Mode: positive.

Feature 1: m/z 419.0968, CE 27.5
419.0967 17 precursor
288.0579 3
287.0545 100 C15H11O6+
153.0181 5 C7H5O4+
Result: Ion formula C20H19O10+; adduct and structure open. Class: Flavonoids. (p = 1.00).

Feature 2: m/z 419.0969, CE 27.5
401.1598 4
287.0546 100 C15H11O6+
249.1115 3
167.0705 4
153.0178 5 C7H5O4+
121.0286 3 C7H5O2+
73.0291 12 C3H5O2+
Result: Kaempferol-3-O-arabinoside, C20H18O10, [M+H]+, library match (level 2). SMILES c1(OC2OCC(O)C(O)C2O)c(-c2ccc(O)cc2)oc2cc(O)cc(O)c2c1=O A positional isomer or stereoisomer could give the same spectrum.

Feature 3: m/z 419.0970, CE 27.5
419.0981 100 precursor
401.0864 41 C20H17O9+
383.0758 70 C20H15O8+
365.0654 5
359.0758 14
355.0811 7
353.0654 29 C19H13O7+
341.0650 8
337.0701 7
329.0652 66 C17H13O7+
327.0869 7
327.0499 2
325.0703 7 C18H13O6+
313.0702 34 C17H13O6+
311.0542 14 C17H11O6+
301.0696 2
300.0626 34 C16H12O6+•
299.0547 50 C16H11O6+
287.0567 2
272.0668 8
271.0603 6 C15H11O5+
249.1128 2
249.0385 4
247.0608 2
229.0490 5 C13H9O4+
205.0497 4
179.0340 2
161.0241 3
153.0183 3
137.0233 15 C7H5O3+
135.0442 3
79.0185 4
Result: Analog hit: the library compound | COc1cc(C(=O)O)ccc1OC1OC(COC(=O)c2ccc(O)c(O)c2)C(O)C(O)C1O | [M+H-H2O]+ | delta -30.0106 | -CH2O. Ion formula C20H19O10+. The link is tentative. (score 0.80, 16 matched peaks).

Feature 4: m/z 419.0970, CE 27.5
401.1593 6
369.1335 4
287.0546 100 C15H11O6+
249.1115 7
167.0701 7
153.0182 6 C7H5O4+
121.0287 3 C7H5O2+
73.0291 10 C3H5O2+
57.0343 5
Result: Level 3: C20H18O10 | [M+H]+ | Kaempferol-3-O-arabinoside or isomer | c12cc(O)cc(O)c1c(=O)c(OC1OCC(O)C(O)C1O)c(-c1ccc(O)cc1)o2 Alternative with the same formula: Juglanin (O=c1c(OC2OC(CO)C(O)C2O)c(-c2ccc(O)cc2)oc2cc(O)cc(O)c12).

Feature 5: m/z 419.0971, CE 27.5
419.0979 14 precursor
401.0865 14 C20H17O9+
384.0792 4
383.0758 100 C20H15O8+
365.0653 34 C20H13O7+
355.0807 4 C19H15O7+
353.0652 65 C19H13O7+
341.0654 8 C18H13O7+
337.0703 45 C19H13O6+
329.0653 46 C17H13O7+
327.0860 5 C18H15O6+
325.0701 38 C18H13O6+
323.0564 3
313.0702 16 C17H13O6+
311.0547 13 C17H11O6+
309.0753 5 C18H13O5+
300.0617 10
299.0547 91 C16H11O6+
297.0755 12 C17H13O5+
295.0598 4
287.0544 7 C15H11O6+
283.0598 5 C16H11O5+
203.0334 6 C11H7O4+
183.0287 10 C8H7O5+
181.0496 5 C9H9O4+
179.0336 5 C9H7O4+
175.0388 3
167.0339 3
165.0181 14 C8H5O4+
163.0393 4 C9H7O3+
161.0229 6 C9H5O3+
137.0233 16 C7H5O3+
135.0441 5 C8H7O2+
121.0285 4
55.0187 5 C3H3O+
Result: Ion formula C20H19O10+; adduct and structure open. (p = 1.00).

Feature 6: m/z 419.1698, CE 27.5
419.1640 12
401.1589 15 C22H25O7+
369.1328 9 C21H21O6+
265.1075 7 C14H17O5+
249.1120 13 C14H17O4+
247.0970 9 C14H15O4+
219.1013 8 C13H15O3+
209.0806 93 C11H13O4+
205.0857 13 C12H13O3+
193.0858 12 C11H13O3+
191.0700 31 C11H11O3+
187.0754 8 C12H11O2+
181.0493 100 C9H9O4+
177.0544 57 C10H9O3+
171.0650 6 C8H11O4+
167.0702 73 C9H11O3+
163.0755 8 C10H11O2+
161.0598 16 C10H9O2+
159.0804 7 C11H11O+
149.0596 18 C9H9O2+
144.0567 7
133.0649 14 C9H9O+
131.0491 10 C9H7O+
123.0441 11 C7H7O2+
121.0649 8 C8H9O+
115.0542 8 C9H7+
107.0495 12 C7H7O+
105.0702 14 C8H9+
103.0546 15 C8H7+
95.0496 9 C6H7O+
91.0547 11 C7H7+
85.0288 8 C4H5O2+
79.0548 11 C6H7+
67.0549 7 C5H7+
65.0393 10 C5H5+
55.0187 56 C3H3O+
Result: Ion formula C22H27O8+; adduct and structure open. (p = 1.00).
Structure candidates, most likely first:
0.14 syringaresinol, COc1cc(C2OCC3C(c4cc(OC)c(O)c(OC)c4)OCC23)cc(OC)c1O as [M+H]+
0.04 COc1cc(C(O)C(CO)Oc2c(OC)cc(C=CCO)cc2OC)cc(OC)c1O as [M+H-H2O]+
0.04 COc1cc(C2OC(c3cc(OC)c(O)c(OC)c3)C(CO)C2CO)cc(OC)c1O as [M+H-H2O]+
0.78 other

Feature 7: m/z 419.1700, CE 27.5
419.1661 9 precursor
401.1606 13 C22H25O7+
369.1360 8
265.1078 9 C14H17O5+
249.1126 9 C14H17O4+
247.0967 10 C14H15O4+
219.1017 10 C13H15O3+
209.0808 100 C11H13O4+
205.0855 11 C12H13O3+
193.0863 12 C11H13O3+
191.0702 16 C11H11O3+
187.0753 8 C12H11O2+
183.0653 6 C9H11O4+
181.0495 98 C9H9O4+
177.0547 61 C10H9O3+
171.0654 7 C8H11O4+
167.0704 76 C9H11O3+
161.0597 18 C10H9O2+
159.0805 8 C11H11O+
149.0598 18 C9H9O2+
144.0569 6
133.0648 12 C9H9O+
131.0858 5 C10H11+
131.0494 6 C9H7O+
123.0444 8 C7H7O2+
121.0650 8 C8H9O+
115.0544 6 C9H7+
107.0495 12 C7H7O+
105.0703 15 C8H9+
103.0547 11 C8H7+
95.0496 7 C6H7O+
91.0548 8 C7H7+
85.0291 8 C4H5O2+
79.0549 9 C6H7+
65.0393 9 C5H5+
55.0187 54 C3H3O+
Result: Ion formula C22H27O8+; adduct and structure open. (p = 1.00).
Structure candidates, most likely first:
0.14 syringaresinol, COc1cc(C2OCC3C(c4cc(OC)c(O)c(OC)c4)OCC23)cc(OC)c1O as [M+H]+
0.04 COc1cc(C(O)C(CO)Oc2c(OC)cc(C=CCO)cc2OC)cc(OC)c1O as [M+H-H2O]+
0.04 COc1cc(C2OC(c3cc(OC)c(O)c(OC)c3)C(CO)C2CO)cc(OC)c1O as [M+H-H2O]+
0.78 other

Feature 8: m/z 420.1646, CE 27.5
258.1124 100 C15H16NO3+
243.0891 10 C14H13NO3+•
228.0650 8 C13H10NO3+
226.0865 4 C14H12NO2+
200.0702 3
198.0908 3
181.0497 4 C9H9O4+
167.0703 4
Result: Ion C21H26NO8+, likely [M+H]+ of C21H25NO8; structure open. (p = 0.92).

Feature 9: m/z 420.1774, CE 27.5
402.1627 13
371.1481 48 C21H23O6+
339.1212 17
307.0952 16
279.1013 10
264.0773 11
261.0903 9
249.1125 8 C14H17O4+
248.1040 15 C14H16O4+•
241.0849 9
238.1191 9
220.1089 9
218.0925 19
217.0856 100 C13H13O3+
210.0879 20 C11H14O4+•
205.0856 40 C12H13O3+
203.0697 11 C12H11O3+
202.0621 11
190.0622 28 C11H10O3+•
187.0753 9 C12H11O2+
184.0724 24 C9H12O4+•
183.0651 76 C9H11O4+
182.0933 8
173.0596 40 C11H9O2+
167.0702 75 C9H11O3+
157.0647 10
156.0567 15
155.0703 27 C8H11O3+ (*c1cc(OC)c(O)c(OC)c1)
153.0544 11 C8H9O3+ (*c1cc(OC)c(O)c(OC)c1)
145.0647 31 C10H9O+
140.0468 11 C7H8O3+•
137.0597 11 C8H9O2+
123.0441 46 C7H7O2+
117.0698 14 C9H9+
107.0493 14 C7H7O+ hydroxybenzyl
95.0496 38 C6H7O+
Result: [M]+, C22H28O8, COc1cc(C2c3c(cc(OC)c(O)c3OC)CC(CO)C2CO)cc(OC)c1O, Lyoniresinol [level 2] Isomers are not excluded. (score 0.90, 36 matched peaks).

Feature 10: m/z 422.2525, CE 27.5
404.2449 9
317.2107 32 C20H29O3+
299.2003 33 C20H27O2+
281.1898 10 C20H25O+
189.1272 100 C13H17O+
171.1166 11 C13H15+
163.1112 14 C11H15O+
161.1322 15 C12H17+
161.0962 9 C11H13O+
151.1118 14 C10H15O+
149.0960 60 C10H13O+
147.1168 14 C11H15+
147.0806 8 C10H11O+
145.1010 12 C11H13+
143.0854 10 C11H11+
139.1119 7 C9H15O+
137.0959 27 C9H13O+
135.1169 14 C10H15+
135.0801 11 C9H11O+
133.1011 20 C10H13+
123.0806 8 C8H11O+
121.1011 24 C9H13+
121.0650 8 C8H9O+
119.0857 33 C9H11+
109.1013 16 C8H13+
109.0649 8 C7H9O+
107.0859 28 C8H11+
105.0700 22 C8H9+
95.0861 14 C7H11+
95.0496 14 C6H7O+
93.0702 30 C7H9+
91.0546 18 C7H7+
81.0706 17 C6H9+
79.0548 14 C6H7+
69.0705 9 C5H9+
67.0551 13 C5H7+
Result: Ion formula probably C23H36NO6+. (p = 0.80).

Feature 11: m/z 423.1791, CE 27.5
405.1689 37 C17H29N2O7S+
293.1163 100 C11H21N2O5S+
275.1067 3
273.0410 3
261.1262 3
231.1159 5 C10H19N2O2S+
216.0866 4
207.0647 4 C11H11O4+
198.0763 4
180.0657 14 C9H10NO3+
175.0535 3
175.0391 5 C10H7O3+
154.0855 4
149.0743 61 C5H13N2OS+
147.0450 3
142.0861 5 C7H12NO2+
132.0478 16 C5H10NOS+
131.0634 12 C5H11N2S+
127.0389 8 C6H7O3+
126.0551 19 C6H8NO2+
120.0481 6 C4H10NOS+
114.0376 4
112.1123 5 C7H14N+
109.0286 4
103.0393 17 C4H7O3+
103.0215 4
102.0376 29 C4H8NS+
99.0555 4 C4H7N2O+
99.0445 7 C5H7O2+
88.0220 6 C3H6NS+
85.0292 10 C4H5O2+
78.0378 18 C2H8NS+
72.0813 4
72.0451 12 C3H6NO+
61.0114 9 C2H5S+
Result: Ion C17H31N2O8S+, likely [M+H]+ of C17H30N2O8S; structure open. (p = 0.97).
Structure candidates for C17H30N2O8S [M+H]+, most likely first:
0.11 CC(C)(CO)C(O)C(=O)NCCC(=O)NCCSC(=O)CC(O)CCC(=O)O
0.05 CC(O)(CC(=O)O)CC(=O)SCCNC(=O)CCNC(=O)C(O)C(C)(C)CO (in silico)
0.84 other

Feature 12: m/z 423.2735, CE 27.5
423.2739 56 precursor
195.1380 10 C12H19O2+
173.1316 3
173.1174 21 C9H17O3+
159.1169 8 C12H15+
149.1323 14 C11H17+
137.0962 4 C9H13O+
135.1167 8 C10H15+
133.1010 11 C10H13+
131.0854 10 C10H11+
123.1171 4 C9H15+
121.1015 11 C9H13+
119.0856 8 C9H11+
117.0700 6 C9H9+
111.0808 5 C7H11O+
109.1014 66 C8H13+
107.0858 18 C8H11+
105.0703 8 C8H9+
97.0651 5 C6H9O+
95.0860 19 C7H11+
95.0496 5 C6H7O+
93.0703 31 C7H9+
91.0547 18 C7H7+
85.0653 4 C5H9O+
85.0288 3
83.0860 15 C6H11+
83.0497 5 C5H7O+
81.0705 52 C6H9+
79.0549 21 C6H7+
71.0497 4 C4H7O+
69.0706 13 C5H9+
69.0342 3
67.0550 100 C5H7+
65.0392 4
57.0342 4 C3H5O+
55.0550 16 C4H7+
Result: Ion formula C24H39O6+; adduct and structure open. (p = 0.99).

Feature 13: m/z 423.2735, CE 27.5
331.2618 35
261.2219 25 C18H29O+
179.1427 26 C12H19O+
159.1168 14 C12H15+
149.1321 12 C11H17+
147.1165 19 C11H15+
145.1009 19 C11H13+
135.1166 28 C10H15+
133.1011 23 C10H13+
131.0854 24 C10H11+
127.0390 62 C6H7O3+
123.1167 13 C9H15+
123.0804 42 C8H11O+
121.1012 39 C9H13+
119.0856 28 C9H11+
117.0699 16 C9H9+
109.1014 34 C8H13+
109.0650 13 C7H9O+
109.0285 26 C6H5O2+
107.0857 40 C8H11+
105.0701 33 C8H9+
99.0444 60 C5H7O2+
97.0288 74 C5H5O2+
95.0859 67 C7H11+
93.0703 78 C7H9+
91.0546 38 C7H7+
81.0704 100 C6H9+
81.0341 33 C5H5O+
79.0548 67 C6H7+
71.0496 12 C4H7O+
69.0706 21 C5H9+
69.0342 35 C4H5O+
67.0549 89 C5H7+
55.0550 30 C4H7+
55.0187 19 C3H3O+
53.0393 12 C4H5+
Result: Ion formula C24H39O6+; adduct and structure open. (p = 0.98).

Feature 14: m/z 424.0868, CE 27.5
424.0869 41 precursor
392.0610 43 C17H14NO10+
388.0658 25 C18H14NO9+
374.0503 47 C17H12NO9+
360.0345 83 C16H10NO9+
356.0387 32
346.0552 63 C16H12NO8+
342.0243 43
332.0397 31 C15H10NO8+
330.0602 90 C16H12NO7+
329.0547 22
328.0445 49 C16H10NO7+
318.0602 33 C15H12NO7+
316.0450 95 C15H10NO7+
314.0291 63 C15H8NO7+
304.0453 22 C14H10NO7+
302.0654 45 C15H12NO6+
298.0345 35 C15H8NO6+
288.0499 80 C14H10NO6+
287.0177 23
286.0342 88 C14H8NO6+
276.0499 42 C13H10NO6+
270.0395 77 C14H8NO5+
262.0703 22 C13H12NO5+
260.0551 100 C13H10NO5+
259.0478 40 C13H9NO5+•
258.0394 51 C13H8NO5+
245.0081 19
244.0603 42 C13H10NO4+
242.0441 28 C13H8NO4+
232.0603 23 C12H10NO4+
230.0446 59 C12H8NO4+
214.0494 35 C12H8NO3+
202.0500 35 C11H8NO3+
186.0547 23 C11H8NO2+
84.0450 31 C4H6NO+
Result: Level 4: C18H18NO11+.

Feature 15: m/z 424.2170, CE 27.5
396.0308 4
378.0208 7
228.1317 4
227.1276 100 C12H19O4+
209.1175 9 C12H17O3+
191.1064 9 C12H15O2+
185.1175 4
181.1221 13 C11H17O2+
169.0859 65 C9H13O3+
167.1065 10 C10H15O2+
163.1117 22 C11H15O+
151.0753 5 C9H11O2+
149.0961 4 C10H13O+
145.1012 7 C11H13+
135.1168 6 C10H15+
123.0806 5 C8H11O+
121.1012 10 C9H13+
121.0650 4
119.0857 4
113.0599 4
109.0650 5 C7H9O+
107.0858 24 C8H11+
105.0702 7 C8H9+
99.0444 4
97.0654 6 C6H9O+
97.0288 4
95.0860 8 C7H11+
93.0704 8 C7H9+
85.0654 4 C5H9O+
85.0290 7 C4H5O2+
81.0704 6 C6H9+
79.0549 4 C6H7+
69.0705 6 C5H9+
69.0341 6 C4H5O+
67.0550 4
55.0186 7 C3H3O+
Result: Ion formula C18H34NO10+; adduct and structure open. (p = 1.00).

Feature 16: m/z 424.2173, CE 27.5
245.1385 4
227.1275 100 C12H19O4+
209.1172 10 C12H17O3+
191.1066 9 C12H15O2+
185.1165 5 C10H17O3+
181.1221 15 C11H17O2+
169.0858 74 C9H13O3+
167.1064 12 C10H15O2+
163.1117 22 C11H15O+
151.0751 7 C9H11O2+
149.0964 4
145.1011 8 C11H13+
135.1165 6 C10H15+
123.0804 6 C8H11O+
121.1013 8 C9H13+
121.0653 5 C8H9O+
113.0597 5 C6H9O2+
109.0653 5 C7H9O+
107.0858 28 C8H11+
105.0701 11 C8H9+
99.0444 5 C5H7O2+
97.0653 8 C6H9O+
97.0288 4
95.0859 6 C7H11+
93.0703 11 C7H9+
91.0547 3
85.0652 6 C5H9O+
85.0288 4 C4H5O2+
81.0704 7 C6H9+
79.0548 4 C6H7+
69.0706 7 C5H9+
69.0342 5 C4H5O+
67.0549 4 C5H7+
55.0187 8 C3H3O+
Result: Ion formula C18H34NO10+; adduct and structure open. (p = 1.00).

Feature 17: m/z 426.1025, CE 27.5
426.1028 38 precursor
408.0897 24
376.0651 35 C17H14NO9+
351.0343 29 C15H11O10+
348.0703 48 C16H14NO8+
344.0386 25 C13H12O11+•
333.0226 49
316.0450 33 C15H10NO7+
303.0131 35
288.0495 51 C14H10NO6+
277.0343 29 C13H9O7+
276.0269 24 C13H8O7+•
260.0543 32
253.0331 38
249.0392 100 C12H9O6+
247.0231 24 C12H7O6+
245.0076 26
235.0236 25 C11H7O6+
219.0294 41 C11H7O5+
217.0131 59
194.0446 24 C9H8NO4+
193.0130 25 C9H5O5+
191.0332 41 C10H7O4+
184.0603 93 C8H10NO4+
170.0446 49 C7H8NO4+
166.0497 92 C8H8NO3+
156.0656 55 C7H10NO3+
153.0179 29 C7H5O4+
152.0344 32 C7H6NO3+
140.0704 27 C7H10NO2+
128.0705 24 C6H10NO2+
126.0553 40 C6H8NO2+
125.0471 52 C6H7NO2+•
124.0393 62 C6H6NO2+
114.0551 50 C5H8NO2+
96.0446 76 C5H6NO+
Result: Best formula C18H19NO11 as [M+H]+; not identified further.

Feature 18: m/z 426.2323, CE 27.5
403.0503 10
379.0524 10
377.0147 7
361.0409 24
295.1047 9
229.1436 8 C12H21O4+
223.0594 6 C11H11O5+
211.1335 6 C12H19O3+
163.0595 13 C6H11O5+
153.0187 7 C7H5O4+
150.0759 12 C5H12NO4+
145.0496 40 C6H9O4+
137.0961 7 C9H13O+
133.1015 6 C10H13+
133.0496 38 C5H9O4+
127.0395 32 C6H7O3+
115.1119 76 C7H15O+
115.0392 60 C5H7O3+
109.0288 8 C6H5O2+
97.1016 89 C7H13+
97.0288 78 C5H5O2+
95.0859 9 C7H11+
87.0446 14 C4H7O2+
85.0289 89 C4H5O2+
83.0498 6 C5H7O+
81.0705 6 C6H9+
81.0339 8 C5H5O+
73.0291 100 C3H5O2+
71.0131 6 C3H3O2+
69.0706 15 C5H9+
69.0342 46 C4H5O+
67.0549 9 C5H7+
61.0290 14 C2H5O2+
57.0342 43 C3H5O+
55.0551 26 C4H7+
55.0186 9 C3H3O+
Result: Ion C18H36NO10+, likely [M+NH4]+ of C18H32O10; structure open. (p = 0.98).
Structure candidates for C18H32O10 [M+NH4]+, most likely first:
0.10 CCCC=CCCOC1OC(COC2OCC(O)C(O)C2O)C(O)C(O)C1O (in silico)
0.03 C=CC(CCCC)OC1OC(COC2OCC(O)C(O)C2O)C(O)C(O)C1O (in silico)
0.87 other
